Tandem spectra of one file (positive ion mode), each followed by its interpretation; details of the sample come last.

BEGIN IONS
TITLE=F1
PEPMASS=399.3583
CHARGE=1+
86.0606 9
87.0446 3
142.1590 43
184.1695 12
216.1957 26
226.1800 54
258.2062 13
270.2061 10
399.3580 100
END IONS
Ion C23H47N2O3+, likely [M+H]+ of C23H46N2O3; structure open. Observed at 586 s.
Assigned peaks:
399.3580: C23H47N2O3+ precursor
270.2061: C15H28NO3+
258.2062: C14H28NO3+
226.1800: C13H24NO2+
216.1957: C12H26NO2+
184.1695: C11H22NO+
142.1590: C9H20N+
87.0446: C4H7O2+
86.0606: C4H8NO+

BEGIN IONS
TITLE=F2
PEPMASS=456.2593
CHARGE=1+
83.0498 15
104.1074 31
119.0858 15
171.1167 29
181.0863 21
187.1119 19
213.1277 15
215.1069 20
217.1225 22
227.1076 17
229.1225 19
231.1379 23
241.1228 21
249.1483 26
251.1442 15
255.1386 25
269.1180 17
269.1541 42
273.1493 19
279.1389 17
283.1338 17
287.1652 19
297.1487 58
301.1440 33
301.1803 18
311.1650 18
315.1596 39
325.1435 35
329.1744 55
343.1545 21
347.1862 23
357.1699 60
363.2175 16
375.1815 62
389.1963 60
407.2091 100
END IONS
Ion formula C23H38NO8+; adduct and structure open. Observed at 588 s.
Assigned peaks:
407.2091: C22H31O7+ (CH7NO lost)
389.1963: C22H29O6+ (CH9NO2 lost)
375.1815: C21H27O6+ (C2H11NO2 lost)
363.2175: C21H31O5+ (C2H7NO3 lost)
357.1699: C21H25O5+ (C2H13NO3 lost)
347.1862: C20H27O5+
343.1545: C20H23O5+
329.1744: C20H25O4+
325.1435: C20H21O4+
311.1650: C20H23O3+
249.1483: C15H21O3+
241.1228: C16H17O2+
231.1379: C15H19O2+
229.1225: C15H17O2+
227.1076: C15H15O2+
217.1225: C14H17O2+
215.1069: C14H15O2+
213.1277: C15H17O+
187.1119: C13H15O+
181.0863: C10H13O3+
171.1167: C13H15+
119.0858: C9H11+
83.0498: C5H7O+

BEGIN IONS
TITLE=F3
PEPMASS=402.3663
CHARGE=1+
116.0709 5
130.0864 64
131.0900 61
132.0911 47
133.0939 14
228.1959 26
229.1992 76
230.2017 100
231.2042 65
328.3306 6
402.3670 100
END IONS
Unknown. Observed at 595 s.

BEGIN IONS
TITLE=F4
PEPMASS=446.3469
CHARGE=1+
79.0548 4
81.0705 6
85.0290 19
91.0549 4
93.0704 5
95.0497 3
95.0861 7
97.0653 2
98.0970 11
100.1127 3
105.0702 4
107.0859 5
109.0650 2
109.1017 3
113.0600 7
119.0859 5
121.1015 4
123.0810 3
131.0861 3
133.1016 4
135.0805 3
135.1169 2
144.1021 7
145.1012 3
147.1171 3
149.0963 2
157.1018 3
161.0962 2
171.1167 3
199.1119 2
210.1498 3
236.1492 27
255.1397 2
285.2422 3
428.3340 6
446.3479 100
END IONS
Ion C24H48NO6+, likely [M+H]+ of C24H47NO6; structure open. Observed at 596 s.
Assigned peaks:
446.3479: C24H48NO6+ precursor
285.2422: C17H33O3+
236.1492: C10H22NO5+
210.1498: C12H20NO2+
199.1119: C14H15O+
171.1167: C13H15+
161.0962: C11H13O+
157.1018: C12H13+
149.0963: C10H13O+
147.1171: C11H15+
145.1012: C11H13+
144.1021: C7H14NO2+
135.1169: C10H15+
135.0805: C9H11O+
133.1016: C10H13+
131.0861: C10H11+
123.0810: C8H11O+
121.1015: C9H13+
119.0859: C9H11+
113.0600: C6H9O2+
109.1017: C8H13+
109.0650: C7H9O+
107.0859: C8H11+
105.0702: C8H9+
100.1127: C6H14N+
98.0970: C6H12N+
97.0653: C6H9O+
95.0861: C7H11+
95.0497: C6H7O+
93.0704: C7H9+
91.0549: C7H7+
85.0290: C4H5O2+
81.0705: C6H9+
79.0548: C6H7+

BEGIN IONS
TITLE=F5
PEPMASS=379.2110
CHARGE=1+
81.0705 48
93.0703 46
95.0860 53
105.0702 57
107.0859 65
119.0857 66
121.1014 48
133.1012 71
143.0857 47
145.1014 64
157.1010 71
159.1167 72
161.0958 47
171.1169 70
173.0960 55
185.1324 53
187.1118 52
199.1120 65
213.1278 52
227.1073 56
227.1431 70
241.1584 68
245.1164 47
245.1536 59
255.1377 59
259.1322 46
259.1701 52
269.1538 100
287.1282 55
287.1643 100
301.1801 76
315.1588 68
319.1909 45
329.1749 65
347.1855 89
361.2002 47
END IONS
Ion C21H31O6+, likely [M+H]+ of C21H30O6; structure open. Observed at 597 s.
Assigned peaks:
347.1855: C20H27O5+ (CH4O lost)
329.1749: C20H25O4+ (CH6O2 lost)
319.1909: C19H27O4+ (C2H4O2 lost)
315.1588: C19H23O4+ (C2H8O2 lost)
301.1801: C19H25O3+ (C2H6O3 lost)
287.1643: C18H23O3+ (C3H8O3 lost)
269.1538: C18H21O2+
259.1701: C17H23O2+
245.1536: C16H21O2+
241.1584: C17H21O+
227.1431: C16H19O+
213.1278: C15H17O+
199.1120: C14H15O+
187.1118: C13H15O+
185.1324: C14H17+
173.0960: C12H13O+
171.1169: C13H15+
161.0958: C11H13O+
159.1167: C12H15+
157.1010: C12H13+
145.1014: C11H13+
143.0857: C11H11+
133.1012: C10H13+
121.1014: C9H13+
119.0857: C9H11+
107.0859: C8H11+
105.0702: C8H9+
95.0860: C7H11+
93.0703: C7H9+
81.0705: C6H9+

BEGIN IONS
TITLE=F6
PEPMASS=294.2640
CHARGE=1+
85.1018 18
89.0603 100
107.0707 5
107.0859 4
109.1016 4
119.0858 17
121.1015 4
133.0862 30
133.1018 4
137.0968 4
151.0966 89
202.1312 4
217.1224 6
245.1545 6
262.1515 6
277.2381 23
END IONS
Ion C15H36NO4+, likely [M+NH4]+ of C15H32O4; structure open. Likely class: Organooxygen compounds. Observed at 601 s.
Assigned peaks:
277.2381: C15H33O4+ (NH3 lost)
151.0966: C6H15O4+
137.0968: C9H13O+
133.1018: C10H13+
121.1015: C9H13+
119.0858: C9H11+
109.1016: C8H13+
107.0859: C8H11+
107.0707: C4H11O3+
85.1018: C6H13+
Possible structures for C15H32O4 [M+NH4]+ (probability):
2-[2-(2-nonoxyethoxy)ethoxy]ethanol, CCCCCCCCCOCCOCCOCCO: 0.45
2-[2-[2-(7-methyloctoxy)ethoxy]ethoxy]ethanol, CC(C)CCCCCCOCCOCCOCCO: 0.04
not listed: 0.51

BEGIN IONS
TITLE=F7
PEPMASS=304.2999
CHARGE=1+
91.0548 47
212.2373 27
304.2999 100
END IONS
Ion formula C21H38N+; adduct and structure open. Likely class: Benzene and substituted derivatives. Observed at 602 s.
Assigned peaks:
304.2999: C21H38N+ precursor
212.2373: C14H30N+ (C7H8 lost)
91.0548: C7H7+

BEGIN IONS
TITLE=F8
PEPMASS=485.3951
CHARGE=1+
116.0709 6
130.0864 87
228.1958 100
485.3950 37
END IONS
Best ion formula, uncertain: C27H53N2O5+. Observed at 605 s.
Assigned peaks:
485.3950: C27H53N2O5+ precursor
228.1958: C13H26NO2+
130.0864: C6H12NO2+
116.0709: C5H10NO2+

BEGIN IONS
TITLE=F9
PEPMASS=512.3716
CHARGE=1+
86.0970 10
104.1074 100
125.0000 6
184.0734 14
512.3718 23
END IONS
Ion formula C25H55NO7P+; adduct and structure open. Likely class: Glycerophospholipids. Observed at 612 s.
Assigned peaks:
512.3718: C25H55NO7P+ precursor
184.0734: C5H15NO4P+
125.0000: C2H6O4P+
104.1074: C5H14NO+
86.0970: C5H12N+

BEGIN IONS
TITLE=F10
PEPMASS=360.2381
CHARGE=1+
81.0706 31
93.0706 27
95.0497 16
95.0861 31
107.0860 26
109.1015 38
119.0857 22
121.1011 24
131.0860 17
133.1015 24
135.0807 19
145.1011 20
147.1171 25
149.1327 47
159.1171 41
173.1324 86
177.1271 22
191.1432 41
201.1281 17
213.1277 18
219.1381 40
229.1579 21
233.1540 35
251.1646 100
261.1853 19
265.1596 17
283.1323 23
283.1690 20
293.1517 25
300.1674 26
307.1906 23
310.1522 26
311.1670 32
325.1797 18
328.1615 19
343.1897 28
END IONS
Ion C18H34NO6+, likely [M+NH4]+ of C18H30O6; structure open. Observed at 613 s.
Assigned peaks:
307.1906: C18H27O4+ (2 H2O + NH3 lost)
261.1853: C17H25O2+ (CH9NO4 lost)
251.1646: C15H23O3+
233.1540: C15H21O2+
213.1277: C15H17O+
191.1432: C13H19O+
177.1271: C12H17O+
173.1324: C13H17+
159.1171: C12H15+
149.1327: C11H17+
147.1171: C11H15+
145.1011: C11H13+
135.0807: C9H11O+
133.1015: C10H13+
131.0860: C10H11+
121.1011: C9H13+
119.0857: C9H11+
109.1015: C8H13+
107.0860: C8H11+
95.0861: C7H11+
95.0497: C6H7O+
93.0706: C7H9+
81.0706: C6H9+

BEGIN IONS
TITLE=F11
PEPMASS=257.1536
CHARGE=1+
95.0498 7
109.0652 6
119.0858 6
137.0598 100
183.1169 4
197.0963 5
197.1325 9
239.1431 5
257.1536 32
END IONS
Ion formula C17H21O2+; adduct and structure open. Observed at 616 s.
Assigned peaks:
257.1536: C17H21O2+ precursor
239.1431: C17H19O+ (H2O lost)
197.1325: C15H17+ (C2H4O2 lost)
197.0963: C14H13O+ (C3H8O lost)
183.1169: C14H15+ (C3H6O2 lost)
137.0598: C8H9O2+
119.0858: C9H11+
109.0652: C7H9O+
95.0498: C6H7O+

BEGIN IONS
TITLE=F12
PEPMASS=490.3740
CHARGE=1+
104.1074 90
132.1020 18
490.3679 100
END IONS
No annotation. Observed at 618 s.

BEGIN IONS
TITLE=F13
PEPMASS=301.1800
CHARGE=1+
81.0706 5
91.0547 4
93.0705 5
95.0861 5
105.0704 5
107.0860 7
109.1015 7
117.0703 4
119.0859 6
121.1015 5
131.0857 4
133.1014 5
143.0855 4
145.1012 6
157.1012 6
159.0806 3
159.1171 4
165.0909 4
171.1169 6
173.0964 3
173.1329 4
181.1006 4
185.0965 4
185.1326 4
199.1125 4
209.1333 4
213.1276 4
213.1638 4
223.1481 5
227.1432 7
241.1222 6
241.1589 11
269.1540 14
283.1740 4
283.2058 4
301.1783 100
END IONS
Unknown. Observed at 619 s.

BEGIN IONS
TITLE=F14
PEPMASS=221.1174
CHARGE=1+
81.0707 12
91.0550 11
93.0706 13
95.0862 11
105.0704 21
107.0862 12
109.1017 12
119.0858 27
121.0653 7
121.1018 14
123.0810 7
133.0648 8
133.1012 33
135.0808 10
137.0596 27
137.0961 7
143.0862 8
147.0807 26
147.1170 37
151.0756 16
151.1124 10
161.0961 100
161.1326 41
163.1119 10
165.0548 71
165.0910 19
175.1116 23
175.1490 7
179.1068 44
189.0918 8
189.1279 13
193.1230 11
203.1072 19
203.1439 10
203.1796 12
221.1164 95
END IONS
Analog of Eremofortin B (C=C(C)C1CC2(C)C(=CC1=O)C1OC1C(O)C2C); mass difference -28.0313, -C2H4. Likely C13H16O3, observed as [M+H]+. The scaffold is a hypothesis. Observed at 622 s.
Assigned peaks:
221.1164: C13H17O3+ precursor
203.1072: C13H15O2+ (H2O lost)
193.1230: C12H17O2+ (CO lost)
189.0918: C12H13O2+ (CH4O lost)
179.1068: C11H15O2+ (C2H2O lost)
175.1116: C12H15O+ (CH2O2 lost)
165.0548: C9H9O3+ (C4H8 lost)
163.1119: C11H15O+ (C2H2O2 lost)
161.0961: C11H13O+ (C2H4O2 lost)
151.1124: C10H15O+ (C3H2O2 lost)
151.0756: C9H11O2+ (C4H6O lost)
147.1170: C11H15+ (C2H2O3 lost)
147.0807: C10H11O+ (C3H6O2 lost)
143.0862: C11H11+ (C2H6O3 lost)
137.0961: C9H13O+ (C4H4O2 lost)
137.0596: C8H9O2+ (C5H8O lost)
135.0808: C9H11O+ (C4H6O2 lost)
133.1012: C10H13+ (C3H4O3 lost)
133.0648: C9H9O+ (C4H8O2 lost)
123.0810: C8H11O+ (C5H6O2 lost)
121.1018: C9H13+
121.0653: C8H9O+
119.0858: C9H11+
107.0862: C8H11+
105.0704: C8H9+
95.0862: C7H11+
93.0706: C7H9+
91.0550: C7H7+

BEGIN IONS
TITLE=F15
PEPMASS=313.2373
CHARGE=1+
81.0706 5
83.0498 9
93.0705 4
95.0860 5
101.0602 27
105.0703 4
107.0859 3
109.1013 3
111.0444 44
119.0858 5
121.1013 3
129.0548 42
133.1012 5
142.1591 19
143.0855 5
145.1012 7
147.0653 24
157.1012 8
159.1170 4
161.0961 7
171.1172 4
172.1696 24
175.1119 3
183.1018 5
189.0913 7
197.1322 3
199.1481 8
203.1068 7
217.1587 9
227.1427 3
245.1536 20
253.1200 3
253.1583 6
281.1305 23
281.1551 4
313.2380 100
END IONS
Ion formula C18H33O4+; adduct and structure open. Observed at 626 s.
Assigned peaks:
313.2380: C18H33O4+ precursor
217.1587: C15H21O+ (C3H12O3 lost)
199.1481: C15H19+
197.1322: C15H17+
183.1018: C10H15O3+
171.1172: C13H15+
161.0961: C11H13O+
159.1170: C12H15+
157.1012: C12H13+
147.0653: C6H11O4+
145.1012: C11H13+
143.0855: C11H11+
133.1012: C10H13+
129.0548: C6H9O3+
121.1013: C9H13+
119.0858: C9H11+
111.0444: C6H7O2+
109.1013: C8H13+
107.0859: C8H11+
105.0703: C8H9+
101.0602: C5H9O2+
95.0860: C7H11+
93.0705: C7H9+
83.0498: C5H7O+
81.0706: C6H9+

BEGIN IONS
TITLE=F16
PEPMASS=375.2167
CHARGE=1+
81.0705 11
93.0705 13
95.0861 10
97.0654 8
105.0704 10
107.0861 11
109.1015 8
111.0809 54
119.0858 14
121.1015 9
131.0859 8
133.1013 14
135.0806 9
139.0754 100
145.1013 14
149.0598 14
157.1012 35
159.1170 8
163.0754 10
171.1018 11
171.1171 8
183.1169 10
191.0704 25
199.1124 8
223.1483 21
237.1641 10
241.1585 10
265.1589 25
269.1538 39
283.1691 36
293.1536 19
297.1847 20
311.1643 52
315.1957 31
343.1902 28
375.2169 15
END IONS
Ion formula C22H31O5+; adduct and structure open. Observed at 627 s.
Assigned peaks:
375.2169: C22H31O5+ precursor
343.1902: C21H27O4+ (CH4O lost)
315.1957: C20H27O3+ (C2H4O2 lost)
311.1643: C20H23O3+ (C2H8O2 lost)
297.1847: C20H25O2+ (C2H6O3 lost)
293.1536: C20H21O2+ (C2H10O3 lost)
283.1691: C19H23O2+ (C3H8O3 lost)
269.1538: C18H21O2+
265.1589: C19H21O+
241.1585: C17H21O+
237.1641: C18H21+
223.1483: C17H19+
199.1124: C14H15O+
191.0704: C11H11O3+
183.1169: C14H15+
171.1171: C13H15+
171.1018: C9H15O3+
163.0754: C10H11O2+
159.1170: C12H15+
157.1012: C12H13+
149.0598: C9H9O2+
145.1013: C11H13+
139.0754: C8H11O2+
135.0806: C9H11O+
133.1013: C10H13+
131.0859: C10H11+
121.1015: C9H13+
119.0858: C9H11+
111.0809: C7H11O+
109.1015: C8H13+
107.0861: C8H11+
105.0704: C8H9+
97.0654: C6H9O+
95.0861: C7H11+
93.0705: C7H9+
81.0705: C6H9+

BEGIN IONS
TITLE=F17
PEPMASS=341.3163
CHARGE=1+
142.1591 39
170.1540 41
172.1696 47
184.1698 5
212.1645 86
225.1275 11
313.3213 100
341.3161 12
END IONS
Ion C20H41N2O2+, likely [M+H]+ of C20H40N2O2; structure open. Observed at 628 s.
Assigned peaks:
341.3161: C20H41N2O2+ precursor
313.3213: C19H41N2O+ (CO lost)
212.1645: C12H22NO2+
184.1698: C11H22NO+
172.1696: C10H22NO+
170.1540: C10H20NO+
142.1591: C9H20N+

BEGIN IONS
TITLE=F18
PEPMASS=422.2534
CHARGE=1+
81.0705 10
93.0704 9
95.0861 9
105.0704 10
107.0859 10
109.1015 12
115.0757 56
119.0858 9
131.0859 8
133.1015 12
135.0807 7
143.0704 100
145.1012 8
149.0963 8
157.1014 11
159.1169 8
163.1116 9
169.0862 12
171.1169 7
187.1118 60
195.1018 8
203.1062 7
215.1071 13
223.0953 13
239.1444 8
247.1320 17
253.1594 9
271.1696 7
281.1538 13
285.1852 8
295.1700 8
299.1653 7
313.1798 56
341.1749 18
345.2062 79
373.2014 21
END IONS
Ion C23H36NO6+, likely [M+NH4]+ of C23H32O6; structure open. Observed at 629 s.
Assigned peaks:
373.2014: C22H29O5+ (CH7NO lost)
345.2062: C21H29O4+ (C2H7NO2 lost)
341.1749: C21H25O4+ (C2H11NO2 lost)
313.1798: C20H25O3+
295.1700: C20H23O2+
285.1852: C19H25O2+
271.1696: C18H23O2+
215.1071: C14H15O2+
195.1018: C11H15O3+
187.1118: C13H15O+
171.1169: C13H15+
169.0862: C9H13O3+
163.1116: C11H15O+
159.1169: C12H15+
157.1014: C12H13+
149.0963: C10H13O+
145.1012: C11H13+
143.0704: C7H11O3+
135.0807: C9H11O+
133.1015: C10H13+
131.0859: C10H11+
119.0858: C9H11+
115.0757: C6H11O2+
109.1015: C8H13+
107.0859: C8H11+
105.0704: C8H9+
95.0861: C7H11+
93.0704: C7H9+
81.0705: C6H9+

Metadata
Source given for the study: environmental samples
MS platform: Q Exactive
Preparation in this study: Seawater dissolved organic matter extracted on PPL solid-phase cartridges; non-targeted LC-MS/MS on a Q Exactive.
Sample metadata: material: seawater dissolved organic matter, PPL extract; setting: California Current Ecosystem, summer 2019; extract: PPL solid-phase extraction
Study: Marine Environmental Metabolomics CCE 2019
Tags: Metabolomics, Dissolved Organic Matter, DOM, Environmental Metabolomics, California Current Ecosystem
